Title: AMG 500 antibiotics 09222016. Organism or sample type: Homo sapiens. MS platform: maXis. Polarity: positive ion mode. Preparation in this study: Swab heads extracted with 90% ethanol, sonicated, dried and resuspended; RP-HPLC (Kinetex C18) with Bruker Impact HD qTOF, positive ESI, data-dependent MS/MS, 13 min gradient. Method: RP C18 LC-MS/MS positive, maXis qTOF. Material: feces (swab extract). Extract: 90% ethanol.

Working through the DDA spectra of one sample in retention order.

{"id": "F1", "selected_ion_mz": 288.2533, "charge": "1+", "rt_s": 224, "mz_array": [88.075,95.085,106.086,107.092,109.102,226.219,227.201,228.204,270.242,288.254], "intensity_array": [46.5,2.5,100.0,4.3,2.1,6.3,13.3,2.6,6.2,42.0], "label": ["C4H10NO+","","C4H12NO2+","","","","C14H27O2+ (C2H7NO lost)","","C16H32NO2+ (H2O lost)","precursor"]}
Call: [M+H]+ of C16H33NO3: Lauryl diethanolamide, CCCCCCCCCCCC(=O)N(CCO)CCO, or an isomer much like it.
Structure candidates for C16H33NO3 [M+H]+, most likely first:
- Lauryl diethanolamide, CCCCCCCCCCCC(=O)N(CCO)CCO: 0.16
- not listed: 0.84

{"id": "F2", "selected_ion_mz": 342.2656, "charge": "1+", "rt_s": 226, "mz_array": [85.028,88.036,93.070,97.076,105.039,107.923,115.086,123.119,131.087,133.102,150.137,157.047,187.146,196.122,201.161,207.140,228.201,235.138,281.168,283.191,284.194,305.245,322.268,323.259,324.290,340.270,340.743,342.266], "intensity_array": [62.3,2.4,5.0,2.5,2.4,2.8,10.5,2.9,2.1,6.2,1.9,4.4,2.6,2.2,3.2,3.6,2.1,2.9,2.0,11.0,2.2,2.0,7.3,3.6,6.3,6.6,2.9,100.0], "label": ["C4H5O2+","","C7H9+","","","","","","","C10H13+","","","","","","","","","","C16H27O4+ (C3H9N lost)","","","","","","","","precursor"]}
Call: Level 3: CAR 12:1 | C19H35NO4 | [M+H]+.

{"id": "F3", "selected_ion_mz": 480.3100, "charge": "1+", "rt_s": 229, "mz_array": [210.129,266.155,308.295,309.299], "intensity_array": [5.4,13.4,100.0,20.0], "label": ["C15H16N+","","C20H38NO+",""]}
Call: Likely formula C23H46NO7P ([M+H]+, ion C23H47NO7P+).
Structure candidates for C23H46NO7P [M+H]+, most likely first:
- GP-NAE 18:1, CCCCCCCCC=CCCCCCCCC(=O)NCCOP(=O)(O)OCC(O)CO: 0.49
- CCCCCCCCC=CCCCCCCCC(=O)C(CN)OP(=O)(O)OCC(O)CO: 0.03
- not listed: 0.48

{"id": "F4", "selected_ion_mz": 497.2875, "charge": "1+", "rt_s": 231, "mz_array": [95.084,98.984,121.103,155.011,173.021,229.050,247.059,251.241,325.274,326.278,495.256], "intensity_array": [2.7,9.5,3.0,10.5,4.3,3.0,4.3,2.1,100.0,17.9,3.5], "label": ["","H4O4P+","","C3H8O5P+","C3H10O6P+","","","","C20H37O3+","",""]}
Call: Likely formula C23H45O9P ([M+H]+, ion C23H46O9P+).

{"id": "F5", "selected_ion_mz": 437.3632, "charge": "1+", "rt_s": 231, "mz_array": [79.055,95.086,107.084,123.118,131.083,133.102,135.116,147.116,149.132,163.149,175.152,201.170,229.198,243.215,255.211,319.251,365.330,370.313,379.204,381.321,383.331,384.337,399.324,401.342,402.347,417.336,435.235,435.293], "intensity_array": [7.5,13.6,18.6,10.2,8.1,11.5,15.0,17.6,11.4,11.0,15.5,7.9,8.0,8.6,11.7,8.4,8.8,7.5,7.4,8.1,17.3,8.2,14.5,100.0,18.8,26.0,26.5,7.4], "label": ["C6H7+","C7H11+","","C9H15+","","C10H13+","C10H15+","","C11H17+","C12H19+","","","","","","","","","","","C27H43O+ (3 H2O lost)","","","C27H45O2+ (2 H2O lost)","","","",""]}
Call: Likely formula C27H48O4 ([M+H]+, ion C27H49O4+).
Structure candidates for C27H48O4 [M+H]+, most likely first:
- CC(CCCC(CO)CO)C1CCC2C3C(O)CC4CC(O)CCC4(C)C3CCC12C: 0.05
- CC(CCC(O)C(C)(C)O)C1CCC2C3C(O)CC4CC(O)CCC4(C)C3CCC12C: 0.05
- 5beta-cholestane-3alpha,7alpha,12alpha,24-tetrol, CC(C)C(O)CCC(C)C1CCC2C3C(O)CC4CC(O)CCC4(C)C3CC(O)C12C: 0.04
- 5beta-Cholestane-3alpha,7alpha,25,26-tetrol, CC(CCCC(C)(O)CO)C1CCC2C3C(O)CC4CC(O)CCC4(C)C3CCC12C: 0.03
- not listed: 0.83

{"id": "F6", "selected_ion_mz": 197.1909, "charge": "1+", "rt_s": 238, "mz_array": [81.069,83.084,95.086,109.102,113.095,123.115,141.130,141.180,142.134,168.072,179.176,197.191], "intensity_array": [55.2,28.4,92.0,32.2,21.8,17.6,76.6,5.0,12.1,10.9,63.2,100.0], "label": ["C6H9+","C6H11+","C7H11+","C8H13+ (C5H12O lost)","C7H13O+ (C6H12 lost)","","","","","","","precursor"]}
Call: Likely formula C13H24O ([M+H]+, ion C13H25O+).

{"id": "F7", "selected_ion_mz": 385.3072, "charge": "1+", "rt_s": 238, "mz_array": [81.070,93.072,95.085,99.044,109.100,115.086,116.070,121.102,133.094,141.032,141.067,145.107,147.128,149.136,157.097,200.159,209.193,227.183,305.091,331.273,349.283,350.291,365.319,367.297,368.296,369.279,383.325,385.308], "intensity_array": [16.6,7.9,7.2,7.9,9.9,100.0,17.1,8.8,4.7,5.7,5.9,5.5,4.8,6.1,12.5,6.1,6.4,5.6,5.2,6.1,16.0,8.0,7.4,48.2,8.3,5.0,6.4,54.5], "label": ["C6H9+","","C7H11+","C5H7O2+","","C5H11N2O+","C5H10NO2+","C9H13+","","","C6H9N2O2+","","","","C7H13N2O2+","","","","","C21H35N2O+ (3 H2O lost)","C21H37N2O2+ (2 H2O lost)","","","C21H39N2O3+ (H2O lost)","","","","precursor"]}
Call: Likely formula C21H40N2O4 ([M+H]+, ion C21H41N2O4+).

{"id": "F8", "selected_ion_mz": 197.1916, "charge": "1+", "rt_s": 239, "mz_array": [81.070,83.087,95.086,97.102,99.081,109.101,111.115,115.113,123.117,125.084,137.139,137.163,141.126,154.127,177.085,179.183,197.191], "intensity_array": [42.0,100.0,74.1,39.1,7.2,30.7,23.7,24.5,55.2,7.9,6.5,2.6,9.4,6.0,7.0,43.2,61.9], "label": ["C6H9+","C6H11+","C7H11+","C7H13+","C6H11O+ (C7H14 lost)","C8H13+ (C5H12O lost)","","C7H15O+ (C6H10 lost)","C9H15+ (C4H10O lost)","","","","","","","","precursor"]}
Call: Composition C13H25O+; not identified further.

{"id": "F9", "selected_ion_mz": 379.3061, "charge": "1+", "rt_s": 245, "mz_array": [85.100,89.060,90.063,91.054,97.100,99.114,103.038,107.069,111.082,133.086,134.090,141.163,151.094,177.112,185.031,195.122,198.143,213.169,225.160,227.200,239.149,240.151,269.144,341.218,359.214,362.291,377.260,379.303], "intensity_array": [15.1,100.0,5.4,2.9,3.1,4.3,2.3,7.1,2.2,97.8,3.6,4.1,8.3,20.2,3.9,15.1,3.8,2.6,2.9,2.6,72.3,8.2,2.4,5.9,3.0,2.7,3.0,4.2], "label": ["C6H13+","C4H9O2+","","","","","","C4H11O3+","","C6H13O3+","","C10H21+","","C8H17O4+","","C8H19O5+","","","","","C10H23O6+","","","","","","","precursor"]}
Call: Likely formula C20H42O6 ([M+H]+, ion C20H43O6+). Likely class: Organooxygen compounds.
Structure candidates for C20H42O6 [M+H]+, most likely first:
- 2-[2-[2-[2-(2-decoxyethoxy)ethoxy]ethoxy]ethoxy]ethanol, CCCCCCCCCCOCCOCCOCCOCCOCCO: 0.43
- CCCCCCCCC(C)OCCOCCOCCOCCOCCO: 0.17
- CCCCCCC(C)CCOCCOCCOCCOCCOCCO: 0.04
- not listed: 0.36

{"id": "F10", "selected_ion_mz": 439.2317, "charge": "1+", "rt_s": 249, "mz_array": [79.054,81.071,83.087,93.070,95.086,103.037,105.070,107.085,111.080,121.103,133.103,135.118,147.117,149.134,177.167,178.168,195.175,217.129,237.193,259.172,261.223,319.193,377.229,379.209,380.218,437.200,437.254,439.232], "intensity_array": [4.2,1.3,1.1,4.4,4.0,1.5,1.8,6.5,1.1,8.2,1.2,3.3,1.2,1.2,15.6,2.9,3.0,1.1,1.2,1.4,1.2,3.3,2.6,24.8,6.6,1.4,10.8,100.0], "label": ["C6H7+","C6H9+","C6H11+","C7H9+","C7H11+","","C8H9+","C8H11+","C7H11O+","","","C10H15+","C11H15+","","","","C13H23O+","","","","C18H29O+","C19H27O4+","C20H34NaO5+ (CH2O3 lost)","C19H32NaO6+ (C2H4O2 lost)","","","","precursor"]}
Call: Likely formula C21H36O8 ([M+Na]+, ion C21H36NaO8+).

{"id": "F11", "selected_ion_mz": 439.2318, "charge": "1+", "rt_s": 250, "mz_array": [79.055,81.069,83.087,93.071,94.074,95.086,107.087,109.104,121.102,122.103,135.120,143.105,149.132,150.135,177.164,183.132,185.137,189.162,203.191,225.168,261.234,317.219,319.194,377.232,379.210,380.214,437.253,439.232], "intensity_array": [2.0,2.9,1.5,3.9,2.5,1.8,3.5,1.7,7.5,2.1,5.0,1.6,2.5,2.1,19.3,1.7,1.7,1.6,1.9,1.8,2.2,4.2,7.1,4.4,27.4,3.9,16.2,100.0], "label": ["C6H7+","","","C7H9+","","C7H11+","C8H11+","","C9H13+","","","","C11H17+","","C13H21+","","","","","","","","","C20H34NaO5+ (CH2O3 lost)","C19H32NaO6+ (C2H4O2 lost)","","","precursor"]}
Call: Likely formula C21H36O8 ([M+Na]+, ion C21H36NaO8+).

{"id": "F12", "selected_ion_mz": 390.2662, "charge": "1+", "rt_s": 251, "mz_array": [81.070,85.028,86.005,86.035,86.097,93.069,95.084,103.039,105.073,121.102,123.086,131.083,144.104,145.050,165.092,187.148,201.127,205.125,221.082,225.046,229.156,286.793,331.188,332.192,370.274,378.053,388.306,390.266], "intensity_array": [3.2,76.8,3.2,3.4,3.0,7.1,7.1,6.9,4.8,4.3,3.2,5.9,8.9,4.3,5.8,4.4,4.3,3.2,4.3,3.5,4.4,3.6,24.4,8.4,3.7,3.6,24.5,100.0], "label": ["C6H9+","C4H5O2+","","","","C7H9+","","C4H7O3+","","C9H13+","","","","C6H9O4+","C10H13O2+","C14H19+","C14H17O+","","C12H13O4+","","","","C20H27O4+ (C3H9N lost)","","","","","precursor"]}
Call: Composition C23H36NO4+; not identified further.

{"id": "F13", "selected_ion_mz": 272.2581, "charge": "1+", "rt_s": 254, "mz_array": [79.053,81.070,82.067,83.050,83.087,95.088,96.080,97.101,151.113,171.071,182.195,183.086,207.173,219.210,224.236,236.234,254.249,255.250,272.254], "intensity_array": [2.0,7.1,4.6,2.5,2.6,7.7,7.0,4.7,2.1,2.0,2.8,2.3,2.5,2.1,14.5,5.2,100.0,20.3,2.8], "label": ["","C6H9+","","","","","C6H10N+","C7H13+","","","","","","","C15H30N+ (CH4O2 lost)","","C16H32NO+ (H2O lost)","",""]}
Call: Likely formula C16H33NO2 ([M+H]+, ion C16H34NO2+).

{"id": "F14", "selected_ion_mz": 279.2322, "charge": "1+", "rt_s": 256, "mz_array": [80.057,81.070,83.046,95.085,109.100,110.104,123.117,127.076,137.099,137.130,138.141,149.025,150.023,163.109,163.147,165.128,179.132,181.124,183.069,183.133,191.146,201.168,204.182,217.199,223.172,227.204,243.212,279.231], "intensity_array": [5.8,60.0,8.9,47.7,48.7,10.0,52.2,6.6,7.6,21.9,4.5,9.5,4.7,5.8,6.6,4.9,4.1,6.0,6.6,4.4,13.9,4.8,6.1,4.5,6.0,7.9,6.7,100.0], "label": ["","C6H9+","","C7H11+","C8H13+","","C9H15+","C7H11O2+","","","","","","","","C11H17O+","","","","","","","","","","","C18H27+ (2 H2O lost)","precursor"]}
Call: Composition C18H31O2+; not identified further.

{"id": "F15", "selected_ion_mz": 454.2926, "charge": "1+", "rt_s": 258, "mz_array": [87.043,95.086,121.065,124.016,124.081,133.088,134.094,146.092,166.095,216.062,239.238,274.164,282.279,313.231,313.273,314.277,393.239,394.243,436.290,454.293], "intensity_array": [2.0,2.1,4.3,3.7,2.7,3.0,3.1,2.9,2.1,7.1,2.7,2.0,18.3,2.1,100.0,13.7,6.1,2.5,4.2,18.6], "label": ["","","C8H9O+","","","","","","","C5H15NO6P+","","","C18H36NO+","","C19H37O3+","","C19H38O6P+ (C2H7NO lost)","","","precursor"]}
Call: Level 3: LPE 16:0 | C21H44NO7P | [M+H]+.

{"id": "F16", "selected_ion_mz": 358.2963, "charge": "1+", "rt_s": 258, "mz_array": [78.005,81.070,82.071,83.086,85.029,86.035,103.036,107.083,109.105,121.099,124.120,125.100,144.102,163.150,168.087,177.167,179.187,191.181,197.190,205.199,246.233,247.241,265.252,299.219,300.226,339.285,356.349,358.296], "intensity_array": [2.3,11.3,2.5,5.6,41.9,2.7,2.6,9.3,3.2,8.0,2.7,2.6,7.9,2.4,3.2,3.8,3.3,2.7,9.7,3.4,2.4,3.6,14.6,15.5,3.1,7.6,3.1,100.0], "label": ["","C6H9+","","C6H11+","C4H5O2+","","","","","","","","C7H14NO2+","C12H19+","","","","","C13H25O+","","","C18H31+","C18H33O+ (C2H7NO3 lost)","","","","","precursor"]}
Call: Fragments are those of a acylcarnitine. Mass fits CAR 13:0, C20H39NO4, as [M+H]+.

{"id": "F17", "selected_ion_mz": 454.2918, "charge": "1+", "rt_s": 259, "mz_array": [85.102,89.059,95.085,102.068,121.071,121.102,128.032,133.032,150.064,159.035,165.097,198.057,213.160,216.062,231.077,233.146,275.208,282.277,283.283,313.273,314.276,320.123,366.265,393.237,397.155,419.337,436.280,454.298], "intensity_array": [4.1,12.2,4.5,2.8,3.8,4.4,8.7,3.5,3.9,3.5,8.0,5.3,3.6,11.0,4.6,3.9,4.6,14.7,3.5,100.0,14.0,3.0,4.2,6.4,3.1,3.4,3.8,21.5], "label": ["C6H13+","C4H9O2+","C7H11+","","","C9H13+","","","","","","","","","C10H16O4P+","","","","","C19H37O3+","","","C21H36NO4+ (H9O3P lost)","C19H38O6P+ (C2H7NO lost)","","","","precursor"]}
Call: Lipid: LPE 16:0 (C21H44NO7P, [M+H]+).

{"id": "F18", "selected_ion_mz": 357.3004, "charge": "1+", "rt_s": 260, "mz_array": [79.054,81.068,83.085,85.028,85.100,95.084,97.065,97.101,107.089,109.100,111.080,111.115,121.100,135.116,137.131,149.132,151.151,165.164,177.164,197.193,247.242,248.244,265.253,266.254,283.264,299.223,339.288,340.292], "intensity_array": [9.9,18.4,18.4,83.0,6.3,16.1,8.3,5.2,11.3,18.9,6.1,6.3,35.4,25.0,8.1,18.8,10.2,9.2,10.8,8.9,51.7,4.8,100.0,20.4,7.2,22.6,42.5,10.6], "label": ["C6H7+","","C6H11+","","","","C6H9O+","C7H13+","","C8H13+","C7H11O+","","C9H13+","C10H15+","C10H17+","C11H17+","","C12H21+","C13H21+","","C18H31+","","C18H33O+ (C3H8O3 lost)","","C18H35O2+ (C3H6O2 lost)","","C21H39O3+ (H2O lost)",""]}
Call: Tentative: MG 18:1 (C21H40O4, [M+H]+).

{"id": "F19", "selected_ion_mz": 316.2850, "charge": "1+", "rt_s": 261, "mz_array": [79.055,83.082,84.079,90.055,93.066,95.087,96.083,97.102,106.085,109.107,116.069,135.112,139.101,145.104,175.143,189.161,206.202,221.220,250.260,251.235,256.263,262.253,268.253,274.280,280.263,298.273,299.281,316.286], "intensity_array": [4.8,2.8,5.5,4.0,2.8,6.4,2.3,4.6,12.3,3.5,3.0,2.1,2.3,2.7,2.6,2.3,2.1,2.3,2.6,3.1,5.3,2.5,2.4,2.5,16.6,29.5,2.7,100.0], "label": ["C6H7+","","","C3H8NO2+","","C7H11+","","C7H13+","C4H12NO2+","","","","","","","","","","","","C16H34NO+ (C2H4O2 lost)","C18H32N+ (3 H2O lost)","","","C18H34NO+ (2 H2O lost)","C18H36NO2+ (H2O lost)","","precursor"]}
Call: Likely formula C18H37NO3 ([M+H]+, ion C18H38NO3+).
Structure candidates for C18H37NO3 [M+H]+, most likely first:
- Prosopine, CC(O)CCCCCCCCCCC1CCC(O)C(CO)N1: 0.09
- 2-(hydroxymethyl)-5-tridecylpyrrolidine-3,4-diol, CCCCCCCCCCCCCC1NC(CO)C(O)C1O: 0.05
- not listed: 0.86

{"id": "F20", "selected_ion_mz": 258.2432, "charge": "1+", "rt_s": 262, "mz_array": [85.026,85.101,90.052,161.125,166.072,180.023,212.241,230.201,230.249,240.233,241.239,249.168,258.243], "intensity_array": [1.9,1.4,1.1,0.8,3.3,1.0,8.9,1.7,30.0,19.6,3.9,1.6,100.0], "label": ["","C6H13+","","","","","","","C14H32NO+ (CO lost)","C15H30NO+ (H2O lost)","","","precursor"]}
Call: Likely formula C15H31NO2 ([M+H]+, ion C15H32NO2+).
